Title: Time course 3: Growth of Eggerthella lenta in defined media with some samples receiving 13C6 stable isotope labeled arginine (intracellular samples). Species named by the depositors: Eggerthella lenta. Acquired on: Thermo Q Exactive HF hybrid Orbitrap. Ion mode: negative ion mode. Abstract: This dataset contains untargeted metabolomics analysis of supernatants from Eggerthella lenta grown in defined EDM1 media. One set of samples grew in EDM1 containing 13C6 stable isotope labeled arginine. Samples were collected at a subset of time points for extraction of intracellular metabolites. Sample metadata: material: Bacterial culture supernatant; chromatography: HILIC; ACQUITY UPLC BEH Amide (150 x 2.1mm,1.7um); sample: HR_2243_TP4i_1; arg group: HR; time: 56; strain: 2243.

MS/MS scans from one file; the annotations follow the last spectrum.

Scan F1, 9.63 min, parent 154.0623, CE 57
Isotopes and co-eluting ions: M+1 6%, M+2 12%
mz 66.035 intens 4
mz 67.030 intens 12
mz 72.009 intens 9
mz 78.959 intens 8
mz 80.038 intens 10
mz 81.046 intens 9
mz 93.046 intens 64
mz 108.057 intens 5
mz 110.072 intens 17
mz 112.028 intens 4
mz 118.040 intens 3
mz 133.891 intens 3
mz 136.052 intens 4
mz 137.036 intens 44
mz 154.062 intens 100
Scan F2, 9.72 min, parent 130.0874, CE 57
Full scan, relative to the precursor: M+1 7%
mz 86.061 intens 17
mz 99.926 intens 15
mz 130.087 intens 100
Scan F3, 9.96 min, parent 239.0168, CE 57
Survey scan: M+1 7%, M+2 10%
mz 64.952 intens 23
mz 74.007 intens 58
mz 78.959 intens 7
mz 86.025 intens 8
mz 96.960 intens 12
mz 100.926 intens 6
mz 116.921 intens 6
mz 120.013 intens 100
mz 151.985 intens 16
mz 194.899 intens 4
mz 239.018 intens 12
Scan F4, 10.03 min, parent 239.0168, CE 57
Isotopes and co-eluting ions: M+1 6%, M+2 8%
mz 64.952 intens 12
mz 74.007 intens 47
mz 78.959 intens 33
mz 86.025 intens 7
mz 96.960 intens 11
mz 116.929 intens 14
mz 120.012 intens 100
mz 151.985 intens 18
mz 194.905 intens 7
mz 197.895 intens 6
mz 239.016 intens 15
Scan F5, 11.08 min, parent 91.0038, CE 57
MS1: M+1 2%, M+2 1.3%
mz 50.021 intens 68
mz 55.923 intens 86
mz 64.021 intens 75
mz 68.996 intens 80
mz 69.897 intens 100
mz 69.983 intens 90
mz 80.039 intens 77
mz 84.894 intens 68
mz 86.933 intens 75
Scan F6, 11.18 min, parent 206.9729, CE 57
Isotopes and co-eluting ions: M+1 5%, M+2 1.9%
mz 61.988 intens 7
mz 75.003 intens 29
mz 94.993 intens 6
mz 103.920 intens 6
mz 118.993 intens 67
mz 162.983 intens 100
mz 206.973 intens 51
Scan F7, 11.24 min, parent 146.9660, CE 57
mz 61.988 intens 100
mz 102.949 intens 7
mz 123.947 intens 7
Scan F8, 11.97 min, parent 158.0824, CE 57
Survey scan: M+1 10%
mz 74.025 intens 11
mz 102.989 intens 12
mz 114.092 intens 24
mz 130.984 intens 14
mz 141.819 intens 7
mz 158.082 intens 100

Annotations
F1 (154.0623): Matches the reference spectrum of histidine. Formula C6H9N3O2, ion [M-H]-, structure NC(Cc1cnc[nH]1)C(=O)O. Compound class: Organic acids and derivatives > Carboxylic acids and derivatives.
Peaks:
66.035 C4H4N-
67.030 C3H3N2-
72.009 C2H2NO2-
80.038 C4H4N2-•
81.046 C4H5N2-
93.046 C5H5N2-
108.057 C5H6N3-
110.072 C5H8N3-
136.052 C6H6N3O-
137.036 C6H5N2O2-
154.062 precursor
F2 (130.0874): Composition C6H12NO2-; not identified further.
Peaks:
86.061 C4H8NO-
130.087 precursor
F3 (239.0168): Cystine, C6H12N2O4S2, [M-H]-, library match (level 2). SMILES NC(CSSCC(N)C(=O)O)C(=O)O. (Organic acids and derivatives > Carboxylic acids and derivatives).
Peaks:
64.952 HS2-
74.007 C2H4NS-
86.025 C3H4NO2-
120.013 C3H6NO2S-
151.985 C3H6NO2S2-
239.018 precursor
F4 (239.0168): Cystine, NC(CSSCC(N)C(=O)O)C(=O)O; C6H12N2O4S2, [M-H]-. No standard was run. Class: Carboxylic acids and derivatives.
Ranked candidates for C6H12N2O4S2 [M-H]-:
Cystine, NC(CSSCC(N)C(=O)O)C(=O)O (0.93)
not listed (0.07)
Peaks:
64.952 HS2-
74.007 C2H4NS-
86.025 C3H4NO2-
96.960 HO4S-
120.012 C3H6NO2S-
151.985 C3H6NO2S2-
239.016 precursor
F5 (91.0038): Unassigned.
F6 (206.9729): No annotation.
F7 (146.9660): No annotation.
F8 (158.0824): C7H12NO3-; most likely C7H13NO3 as [M-H]-. No structure assigned.
Ranked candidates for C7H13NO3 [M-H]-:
2-methylbutyrylglycine, CCC(C)C(=O)NCC(=O)O (0.48)
Isovalerylglycine, CC(C)CC(=O)NCC(=O)O (0.08)
Gly-C5:0, CCCCC(=O)NCC(=O)O (0.05)
not listed (0.39)
Peaks:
74.025 C2H4NO2-
114.092 C6H12NO-
158.082 precursor
